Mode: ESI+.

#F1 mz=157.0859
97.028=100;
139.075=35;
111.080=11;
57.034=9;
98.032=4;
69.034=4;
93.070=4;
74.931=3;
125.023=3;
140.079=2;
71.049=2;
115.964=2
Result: Ion formula C8H13O3+; adduct and structure open. Observed at 2.2 min.
Assigned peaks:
m/z 139.075 C8H11O2+
m/z 111.080 C7H11O+
m/z 97.028 C5H5O2+
m/z 57.034 C3H5O+

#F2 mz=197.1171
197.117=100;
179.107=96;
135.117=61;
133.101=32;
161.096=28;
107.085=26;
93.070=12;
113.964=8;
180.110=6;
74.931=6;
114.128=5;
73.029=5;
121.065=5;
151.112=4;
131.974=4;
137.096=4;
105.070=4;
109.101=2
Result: [M+H]+ of Loliolide (C11H16O3); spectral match. CC1(C)CC(O)CC2(C)OC(=O)C=C12 No standard was run, so an isomer is possible. (Organoheterocyclic compounds / Benzofurans). Observed at 2.2 min.
Assigned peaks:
m/z 197.117 precursor
m/z 179.107 C11H15O2+
m/z 161.096 C11H13O+
m/z 151.112 C10H15O+
m/z 137.096 C9H13O+
m/z 135.117 C10H15+
m/z 133.101 C10H13+
m/z 121.065 C8H9O+
m/z 109.101 C8H13+
m/z 107.085 C8H11+
m/z 105.070 C8H9+
m/z 93.070 C7H9+

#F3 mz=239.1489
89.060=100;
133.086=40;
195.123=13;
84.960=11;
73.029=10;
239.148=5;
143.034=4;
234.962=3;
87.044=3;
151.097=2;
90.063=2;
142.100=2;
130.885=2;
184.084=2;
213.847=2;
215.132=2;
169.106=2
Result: Ion formula C10H23O6+; adduct and structure open. Class: Organooxygen compounds. May be an in-source fragment. Observed at 1.2 min.
Assigned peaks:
m/z 239.148 precursor
m/z 195.123 C8H19O5+
m/z 133.086 C6H13O3+
m/z 89.060 C4H9O2+
m/z 73.029 C3H5O2+

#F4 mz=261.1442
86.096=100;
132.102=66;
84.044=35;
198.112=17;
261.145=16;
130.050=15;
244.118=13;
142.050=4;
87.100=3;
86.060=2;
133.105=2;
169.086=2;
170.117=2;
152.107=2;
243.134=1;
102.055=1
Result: Putatively gamma-Glutamylleucine (C11H20N2O5, [M+H]+): CC(C)CC(NC(=O)CCC(N)C(=O)O)C(=O)O Stereochemistry is not determined. Belongs to Organic acids and derivatives > Carboxylic acids and derivatives. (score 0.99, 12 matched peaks). Observed at 1.0 min.
Assigned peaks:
m/z 261.145 precursor
m/z 244.118 C11H18NO5+
m/z 243.134 C11H19N2O4+
m/z 198.112 C10H16NO3+
m/z 170.117 C9H16NO2+
m/z 169.086 C9H13O3+
m/z 152.107 C9H14NO+
m/z 142.050 C6H8NO3+
m/z 132.102 C6H14NO2+
m/z 130.050 C5H8NO3+
m/z 102.055 C4H8NO2+
m/z 86.096 C5H12N+
m/z 86.060 C4H8NO+
m/z 84.044 C4H6NO+

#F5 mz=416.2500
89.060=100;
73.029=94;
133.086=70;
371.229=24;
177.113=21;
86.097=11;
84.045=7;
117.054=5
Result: C17H38NO10+; most likely C17H34O10 as [M+NH4]+. No structure assigned. Class: Carboxylic acids and derivatives. Observed at 2.0 min.
Assigned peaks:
m/z 371.229 C16H35O9+
m/z 177.113 C8H17O4+
m/z 133.086 C6H13O3+
m/z 117.054 C5H9O3+
m/z 89.060 C4H9O2+
m/z 73.029 C3H5O2+
Structure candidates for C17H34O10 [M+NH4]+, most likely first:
O=COCCOCCOCCOCCOCCOCCOCCOCCO (in silico): 21%
none of these: 79%

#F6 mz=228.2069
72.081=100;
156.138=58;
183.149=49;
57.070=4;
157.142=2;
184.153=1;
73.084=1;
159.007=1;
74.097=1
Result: Ion formula C12H26N3O+; adduct and structure open. Observed at 2.5 min.
Assigned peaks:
m/z 183.149 C10H19N2O+
m/z 156.138 C9H18NO+
m/z 72.081 C4H10N+
m/z 57.070 C4H9+

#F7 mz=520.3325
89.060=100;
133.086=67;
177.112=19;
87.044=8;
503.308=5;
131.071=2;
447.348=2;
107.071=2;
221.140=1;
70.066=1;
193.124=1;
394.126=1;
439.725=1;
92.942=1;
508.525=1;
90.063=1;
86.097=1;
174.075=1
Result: undecaethylene glycol, C22H46O12, [M+NH4]+, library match (level 2). SMILES OCCOCCOCCOCCOCCOCCOCCOCCOCCOCCOCCO. Belongs to Organic oxygen compounds > Organooxygen compounds. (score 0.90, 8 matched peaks). Observed at 2.1 min.
Assigned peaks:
m/z 503.308 C22H47O12+
m/z 177.112 C8H17O4+ (piece *CCOCCOCCOCCO)
m/z 133.086 C6H13O3+ (piece *CCOCCOCCO)
m/z 131.071 C6H11O3+
m/z 89.060 C4H9O2+ (piece *CCOCCO)
m/z 87.044 C4H7O2+

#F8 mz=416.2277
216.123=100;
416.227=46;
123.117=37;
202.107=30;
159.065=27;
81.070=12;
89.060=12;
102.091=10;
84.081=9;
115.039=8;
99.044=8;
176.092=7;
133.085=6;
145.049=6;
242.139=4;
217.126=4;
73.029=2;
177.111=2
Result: C20H34NO8+; most likely C20H33NO8 as [M+H]+. No structure assigned. Observed at 1.9 min.
Assigned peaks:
m/z 416.227 precursor
m/z 242.139 C12H20NO4+
m/z 216.123 C10H18NO4+
m/z 202.107 C9H16NO4+
m/z 176.092 C7H14NO4+
m/z 159.065 C7H11O4+
m/z 145.049 C6H9O4+
m/z 133.085 C6H13O3+
m/z 123.117 C9H15+
m/z 115.039 C5H7O3+
m/z 102.091 C5H12NO+
m/z 99.044 C5H7O2+
m/z 89.060 C4H9O2+
m/z 84.081 C5H10N+
m/z 81.070 C6H9+

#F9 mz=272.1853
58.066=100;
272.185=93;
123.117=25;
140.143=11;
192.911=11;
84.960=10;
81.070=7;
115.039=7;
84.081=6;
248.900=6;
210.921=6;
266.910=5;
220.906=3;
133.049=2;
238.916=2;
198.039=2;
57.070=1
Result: C14H26NO4+; most likely C14H25NO4 as [M+H]+. No structure assigned. Observed at 1.7 min.
Assigned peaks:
m/z 272.185 precursor
m/z 140.143 C9H18N+
m/z 123.117 C9H15+
m/z 115.039 C5H7O3+
m/z 84.081 C5H10N+
m/z 81.070 C6H9+
m/z 58.066 C3H8N+
Structure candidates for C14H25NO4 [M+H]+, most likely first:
COC(=O)CCC(=O)OC1CC(C)(C)NC(C)(C)C1: 30%
CC1(C)CC(OC(=O)CCCC(=O)O)CC(C)(C)N1: 28%
CC(CC(=O)OC1CC(C)(C)NC(C)(C)C1)C(=O)O: 4%
none of these: 38%

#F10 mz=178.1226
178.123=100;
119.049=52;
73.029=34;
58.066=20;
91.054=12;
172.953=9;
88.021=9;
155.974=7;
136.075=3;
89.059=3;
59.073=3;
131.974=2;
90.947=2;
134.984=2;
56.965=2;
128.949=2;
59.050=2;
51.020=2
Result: Ion formula C11H16NO+; adduct and structure open. Observed at 1.8 min.
Assigned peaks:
m/z 178.123 precursor
m/z 136.075 C8H10NO+
m/z 119.049 C8H7O+
m/z 91.054 C7H7+
m/z 58.066 C3H8N+
Structure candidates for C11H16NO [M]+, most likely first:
trimethyl(phenacyl)azanium, C[N+](C)(C)CC(=O)c1ccccc1: 40%
(2-formylphenyl)methyl-trimethylazanium, C[N+](C)(C)Cc1ccccc1C=O: 14%
(3-formylphenyl)methyl-trimethylazanium, C[N+](C)(C)Cc1cccc(C=O)c1: 10%
(4-formylphenyl)methyl-trimethylazanium, C[N+](C)(C)Cc1ccc(C=O)cc1: 3%
none of these: 33%

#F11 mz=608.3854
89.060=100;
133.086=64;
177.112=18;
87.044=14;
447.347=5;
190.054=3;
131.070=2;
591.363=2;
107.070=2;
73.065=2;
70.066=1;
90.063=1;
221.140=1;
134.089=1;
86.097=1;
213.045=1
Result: [M+NH4]+ of C26H54O14. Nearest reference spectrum HO-PEG13-OH, OCCOCCOCCOCCOCCOCCOCCOCCOCCOCCOCCOCCOCCO; the fit is partial, so an isomer is as likely. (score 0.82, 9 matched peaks). Observed at 2.2 min.
Assigned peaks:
m/z 221.140 C10H21O5+
m/z 177.112 C8H17O4+
m/z 133.086 C6H13O3+
m/z 89.060 C4H9O2+
m/z 87.044 C4H7O2+
m/z 73.065 C4H9O+

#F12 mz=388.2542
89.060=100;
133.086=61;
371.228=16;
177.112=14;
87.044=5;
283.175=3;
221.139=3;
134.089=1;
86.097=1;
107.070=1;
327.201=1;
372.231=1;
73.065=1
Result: [M+NH4]+ of C16H34O9: Octaethylene glycol, OCCOCCOCCOCCOCCOCCOCCOCCO. Class: Organooxygen compounds. Observed at 1.8 min.
Assigned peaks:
m/z 371.228 C16H35O9+
m/z 177.112 C8H17O4+ (piece *CCOCCOCCOCCO)
m/z 133.086 C6H13O3+ (piece *CCOCCOCCO)
m/z 89.060 C4H9O2+ (piece *CCOCCO)
m/z 87.044 C4H7O2+
Structure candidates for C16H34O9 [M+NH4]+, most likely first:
Octaethylene glycol, OCCOCCOCCOCCOCCOCCOCCOCCO: 90%
none of these: 10%

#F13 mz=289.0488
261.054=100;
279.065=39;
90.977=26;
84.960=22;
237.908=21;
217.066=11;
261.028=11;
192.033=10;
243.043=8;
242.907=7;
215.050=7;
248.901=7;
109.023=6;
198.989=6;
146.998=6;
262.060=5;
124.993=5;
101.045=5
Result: No confident match or formula. Observed at 1.0 min.

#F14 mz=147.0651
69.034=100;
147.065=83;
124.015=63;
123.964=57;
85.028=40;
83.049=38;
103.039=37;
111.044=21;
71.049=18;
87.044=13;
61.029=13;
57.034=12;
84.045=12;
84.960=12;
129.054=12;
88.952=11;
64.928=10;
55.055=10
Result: Ion formula C6H11O4+; adduct and structure open. May be an in-source fragment. Observed at 2.4 min.
Assigned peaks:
m/z 147.065 precursor
m/z 129.054 C6H9O3+
m/z 111.044 C6H7O2+
m/z 103.039 C4H7O3+
m/z 87.044 C4H7O2+
m/z 85.028 C4H5O2+
m/z 83.049 C5H7O+
m/z 71.049 C4H7O+
m/z 69.034 C4H5O+
m/z 61.029 C2H5O2+
m/z 57.034 C3H5O+
m/z 55.055 C4H7+

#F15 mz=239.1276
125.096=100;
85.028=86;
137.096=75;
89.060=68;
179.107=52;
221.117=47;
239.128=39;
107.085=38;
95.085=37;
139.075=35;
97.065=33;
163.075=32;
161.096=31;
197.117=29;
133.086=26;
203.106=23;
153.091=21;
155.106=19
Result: C13H19O4+; most likely C13H18O4 as [M+H]+. No structure assigned. Observed at 2.6 min.
Assigned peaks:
m/z 239.128 precursor
m/z 221.117 C13H17O3+
m/z 203.106 C13H15O2+
m/z 197.117 C11H17O3+
m/z 179.107 C11H15O2+
m/z 163.075 C10H11O2+
m/z 161.096 C11H13O+
m/z 155.106 C9H15O2+
m/z 153.091 C9H13O2+
m/z 139.075 C8H11O2+
m/z 137.096 C9H13O+
m/z 133.086 C6H13O3+
m/z 125.096 C8H13O+
m/z 107.085 C8H11+
m/z 97.065 C6H9O+
m/z 95.085 C7H11+
m/z 89.060 C4H9O2+
m/z 85.028 C4H5O2+

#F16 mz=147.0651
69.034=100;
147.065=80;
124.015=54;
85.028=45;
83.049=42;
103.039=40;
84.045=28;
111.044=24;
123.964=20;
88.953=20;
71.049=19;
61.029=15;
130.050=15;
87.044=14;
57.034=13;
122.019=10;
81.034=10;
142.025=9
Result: Ion formula C6H11O4+; adduct and structure open. Observed at 1.8 min.
Assigned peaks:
m/z 147.065 precursor
m/z 111.044 C6H7O2+
m/z 103.039 C4H7O3+
m/z 87.044 C4H7O2+
m/z 85.028 C4H5O2+
m/z 83.049 C5H7O+
m/z 81.034 C5H5O+
m/z 71.049 C4H7O+
m/z 69.034 C4H5O+
m/z 61.029 C2H5O2+
m/z 57.034 C3H5O+

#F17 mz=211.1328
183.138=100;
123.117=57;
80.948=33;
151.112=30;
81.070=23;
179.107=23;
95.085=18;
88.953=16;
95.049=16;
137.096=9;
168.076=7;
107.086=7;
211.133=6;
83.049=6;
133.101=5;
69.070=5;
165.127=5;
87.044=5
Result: Ion formula C12H19O3+; adduct and structure open. Observed at 2.8 min.
Assigned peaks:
m/z 211.133 precursor
m/z 183.138 C11H19O2+
m/z 179.107 C11H15O2+
m/z 165.127 C11H17O+
m/z 151.112 C10H15O+
m/z 137.096 C9H13O+
m/z 133.101 C10H13+
m/z 123.117 C9H15+
m/z 107.086 C8H11+
m/z 95.085 C7H11+
m/z 95.049 C6H7O+
m/z 87.044 C4H7O2+
m/z 83.049 C5H7O+
m/z 81.070 C6H9+
m/z 69.070 C5H9+

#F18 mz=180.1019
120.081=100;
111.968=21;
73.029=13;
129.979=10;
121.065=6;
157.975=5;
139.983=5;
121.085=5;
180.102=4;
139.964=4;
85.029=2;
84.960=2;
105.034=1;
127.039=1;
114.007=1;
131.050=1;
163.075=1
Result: [M+H]+ of C10H13NO2: Methyl l-phenylalaninate, COC(=O)C(N)Cc1ccccc1. Class: Carboxylic acids and derivatives. Observed at 1.2 min.
Assigned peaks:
m/z 180.102 precursor
m/z 121.065 C8H9O+
m/z 120.081 C8H10N+ phenylalanine immonium
m/z 73.029 C3H5O2+
Structure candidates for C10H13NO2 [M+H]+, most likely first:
Methyl l-phenylalaninate, COC(=O)C(N)Cc1ccccc1: 98%
none of these: 2%

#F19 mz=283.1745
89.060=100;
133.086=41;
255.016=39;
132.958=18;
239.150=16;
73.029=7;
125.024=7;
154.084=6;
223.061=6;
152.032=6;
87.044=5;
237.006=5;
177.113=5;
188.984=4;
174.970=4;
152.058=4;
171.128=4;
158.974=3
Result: Ion formula C12H27O7+; adduct and structure open. May be an in-source fragment. Observed at 1.2 min.
Assigned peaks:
m/z 239.150 C10H23O6+
m/z 177.113 C8H17O4+
m/z 133.086 C6H13O3+
m/z 125.024 C6H5O3+
m/z 89.060 C4H9O2+
m/z 87.044 C4H7O2+
m/z 73.029 C3H5O2+

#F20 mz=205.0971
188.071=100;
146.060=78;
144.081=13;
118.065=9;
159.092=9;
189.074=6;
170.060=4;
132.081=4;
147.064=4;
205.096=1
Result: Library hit: Tryptophan; C11H12N2O2; [M+H]+; NC(Cc1c[nH]c2ccccc12)C(=O)O. The spectrum does not separate it from O=C(O)CNCc1c[nH]c2ccccc12. (Indoles and derivatives). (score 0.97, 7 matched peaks). Observed at 0.9 min.
Assigned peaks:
m/z 205.096 precursor
m/z 188.071 C11H10NO2+
m/z 170.060 C11H8NO+
m/z 159.092 C10H11N2+
m/z 146.060 C9H8NO+
m/z 144.081 C10H10N+
m/z 132.081 C9H10N+
m/z 118.065 C8H8N+

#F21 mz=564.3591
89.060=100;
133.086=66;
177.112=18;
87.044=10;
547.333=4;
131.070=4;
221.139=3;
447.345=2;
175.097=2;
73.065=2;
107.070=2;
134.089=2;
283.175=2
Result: dodecaethylene glycol, C24H50O13, [M+NH4]+, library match (level 2). SMILES C(COCCOCCOCCOCCOCCOCCOCCO)OCCOCCOCCOCCO. Belongs to Organic oxygen compounds / Organooxygen compounds. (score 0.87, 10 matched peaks). Observed at 2.1 min.
Assigned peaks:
m/z 547.333 C24H51O13+
m/z 221.139 C10H21O5+ (piece *CCOCCOCCOCCOCCO)
m/z 177.112 C8H17O4+ (piece *CCOCCOCCOCCO)
m/z 175.097 C8H15O4+
m/z 133.086 C6H13O3+ (piece *CCOCCOCCO)
m/z 131.070 C6H11O3+
m/z 89.060 C4H9O2+ (piece *CCOCCO)
m/z 87.044 C4H7O2+
m/z 73.065 C4H9O+

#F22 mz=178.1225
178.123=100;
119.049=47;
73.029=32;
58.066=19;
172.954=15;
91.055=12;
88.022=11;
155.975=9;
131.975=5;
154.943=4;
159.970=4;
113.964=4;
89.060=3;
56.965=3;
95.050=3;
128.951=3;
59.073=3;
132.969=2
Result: Ion formula C11H16NO+; adduct and structure open. Observed at 1.1 min.
Assigned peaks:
m/z 178.123 precursor
m/z 119.049 C8H7O+
m/z 95.050 C6H7O+
m/z 91.055 C7H7+
m/z 58.066 C3H8N+
Structure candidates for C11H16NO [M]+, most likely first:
(2-formylphenyl)methyl-trimethylazanium, C[N+](C)(C)Cc1ccccc1C=O: 30%
(3-formylphenyl)methyl-trimethylazanium, C[N+](C)(C)Cc1cccc(C=O)c1: 27%
trimethyl(phenacyl)azanium, C[N+](C)(C)CC(=O)c1ccccc1: 10%
(4-formylphenyl)methyl-trimethylazanium, C[N+](C)(C)Cc1ccc(C=O)cc1: 8%
none of these: 25%

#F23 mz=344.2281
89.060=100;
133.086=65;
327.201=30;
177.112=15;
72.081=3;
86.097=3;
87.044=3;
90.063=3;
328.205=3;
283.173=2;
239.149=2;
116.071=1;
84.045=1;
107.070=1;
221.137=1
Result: [M+NH4]+ of C14H30O8: heptaethylene glycol, OCCOCCOCCOCCOCCOCCOCCO. Class: Organooxygen compounds. Observed at 1.7 min.
Assigned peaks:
m/z 327.201 C14H31O8+
m/z 177.112 C8H17O4+ (piece *CCOCCOCCOCCO)
m/z 133.086 C6H13O3+ (piece *CCOCCOCCO)
m/z 89.060 C4H9O2+ (piece *CCOCCO)
Structure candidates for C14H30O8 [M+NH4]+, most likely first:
heptaethylene glycol, OCCOCCOCCOCCOCCOCCOCCO: 96%
none of these: 4%

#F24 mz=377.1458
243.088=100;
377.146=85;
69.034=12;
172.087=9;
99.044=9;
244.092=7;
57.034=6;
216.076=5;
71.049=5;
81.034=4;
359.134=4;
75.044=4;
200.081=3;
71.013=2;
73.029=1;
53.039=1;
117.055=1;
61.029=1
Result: Level 2: Riboflavin | C17H20N4O6 | [M+H]+ | OC(C(O)CO)C(O)Cn1c2nc(=O)nc(O)c-2nc2cc(C)c(C)cc21. (Organoheterocyclic compounds / Pteridines and derivatives). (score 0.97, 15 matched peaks). Observed at 1.8 min.
Assigned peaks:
m/z 377.146 precursor
m/z 359.134 C17H19N4O5+
m/z 216.076 C11H10N3O2+
m/z 200.081 C11H10N3O+
m/z 172.087 C10H10N3+
m/z 117.055 C5H9O3+
m/z 99.044 C5H7O2+
m/z 81.034 C5H5O+
m/z 75.044 C3H7O2+
m/z 73.029 C3H5O2+
m/z 71.049 C4H7O+
m/z 71.013 C3H3O2+
m/z 69.034 C4H5O+
m/z 61.029 C2H5O2+
m/z 57.034 C3H5O+
m/z 53.039 C4H5+

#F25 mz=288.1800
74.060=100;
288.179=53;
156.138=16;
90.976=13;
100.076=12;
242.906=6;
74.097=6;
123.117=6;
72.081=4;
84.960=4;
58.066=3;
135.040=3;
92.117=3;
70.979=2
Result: C14H26NO5+; most likely C14H25NO5 as [M+H]+. No structure assigned. Observed at 2.1 min.
Assigned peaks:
m/z 288.179 precursor
m/z 156.138 C9H18NO+
m/z 123.117 C9H15+
m/z 100.076 C5H10NO+
m/z 74.097 C4H12N+
m/z 74.060 C3H8NO+
m/z 72.081 C4H10N+
Structure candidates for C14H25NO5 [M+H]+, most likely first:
COC(=O)CCC(=O)OC1CC(C)(C)N(O)C(C)(C)C1: 16%
CC1(C)CC(OC(=O)CCCC(=O)O)CC(C)(C)N1O (in silico): 11%
CC(CC(=O)O)C(=O)OC1CC(C)(C)N(O)C(C)(C)C1: 4%
none of these: 69%

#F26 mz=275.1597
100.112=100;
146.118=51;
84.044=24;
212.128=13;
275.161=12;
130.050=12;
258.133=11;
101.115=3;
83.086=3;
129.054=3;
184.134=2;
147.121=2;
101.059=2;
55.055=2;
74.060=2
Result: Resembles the [M+H]+ spectrum of gamma-Glutamylleucine (CC(C)CC(NC(=O)CCC(N)C(=O)O)C(=O)O, m/z 261.1445); the precursor differs by +CH2. Likely C12H22N2O5, observed as [M+H]+. Most simply one more CH2 (methylated form or homolog), position undetermined. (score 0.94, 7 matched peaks). Observed at 1.7 min.
Assigned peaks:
m/z 275.161 precursor
m/z 258.133 C12H20NO5+
m/z 212.128 C11H18NO3+
m/z 184.134 C10H18NO2+
m/z 146.118 C7H16NO2+
m/z 130.050 C5H8NO3+
m/z 100.112 C6H14N+
m/z 84.044 C4H6NO+

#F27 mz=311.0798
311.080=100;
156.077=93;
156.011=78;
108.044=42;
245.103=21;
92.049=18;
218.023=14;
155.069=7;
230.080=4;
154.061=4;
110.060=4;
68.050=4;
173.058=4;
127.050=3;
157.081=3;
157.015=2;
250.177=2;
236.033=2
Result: Level 2: Sulfadimethoxine | C12H14N4O4S | [M+H]+ | COc1cc(NS(=O)(=O)c2ccc(N)cc2)nc(OC)n1 Alternative with the same formula: Sulfadoxine (COc1ncnc(NS(=O)(=O)c2ccc(N)cc2)c1OC). Compound class: Benzene and substituted derivatives. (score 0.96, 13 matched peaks). Observed at 2.6 min.
Assigned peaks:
m/z 311.080 precursor
m/z 245.103 C12H13N4O2+
m/z 218.023 C6H8N3O4S+
m/z 156.077 C6H10N3O2+
m/z 156.011 C6H6NO2S+
m/z 154.061 C6H8N3O2+
m/z 127.050 C5H7N2O2+
m/z 110.060 C6H8NO+
m/z 108.044 C6H6NO+
m/z 92.049 C6H6N+

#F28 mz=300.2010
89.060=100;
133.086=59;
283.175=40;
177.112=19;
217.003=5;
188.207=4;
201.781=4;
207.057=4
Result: [M+NH4]+ of C12H26O7: Hexaethylene glycol, OCCOCCOCCOCCOCCOCCO. Class: Organooxygen compounds. Observed at 1.3 min.
Assigned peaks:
m/z 283.175 C12H27O7+
m/z 133.086 C6H13O3+ (piece *CCOCCOCCO)
m/z 89.060 C4H9O2+ (piece *CCOCCO)
Structure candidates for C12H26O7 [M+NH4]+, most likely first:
Hexaethylene glycol, OCCOCCOCCOCCOCCOCCO: 93%
none of these: 7%

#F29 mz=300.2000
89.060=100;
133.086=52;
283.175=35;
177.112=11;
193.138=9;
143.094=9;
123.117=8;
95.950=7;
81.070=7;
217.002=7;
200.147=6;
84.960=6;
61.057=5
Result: [M+NH4]+ of C12H26O7: Hexaethylene glycol, OCCOCCOCCOCCOCCOCCO. Class: Organooxygen compounds. Observed at 2.0 min.
Assigned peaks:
m/z 283.175 C12H27O7+
m/z 133.086 C6H13O3+ (piece *CCOCCOCCO)
m/z 123.117 C9H15+
m/z 89.060 C4H9O2+ (piece *CCOCCO)
m/z 81.070 C6H9+
Structure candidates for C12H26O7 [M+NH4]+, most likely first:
Hexaethylene glycol, OCCOCCOCCOCCOCCOCCO: 91%
none of these: 9%

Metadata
Source given for the study: environmental samples
Mass spectrometer: Q Exactive
Preparation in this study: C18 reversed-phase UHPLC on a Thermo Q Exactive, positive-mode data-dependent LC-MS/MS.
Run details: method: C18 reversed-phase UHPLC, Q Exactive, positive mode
Dataset: EMP 500 Metabolomics
Repository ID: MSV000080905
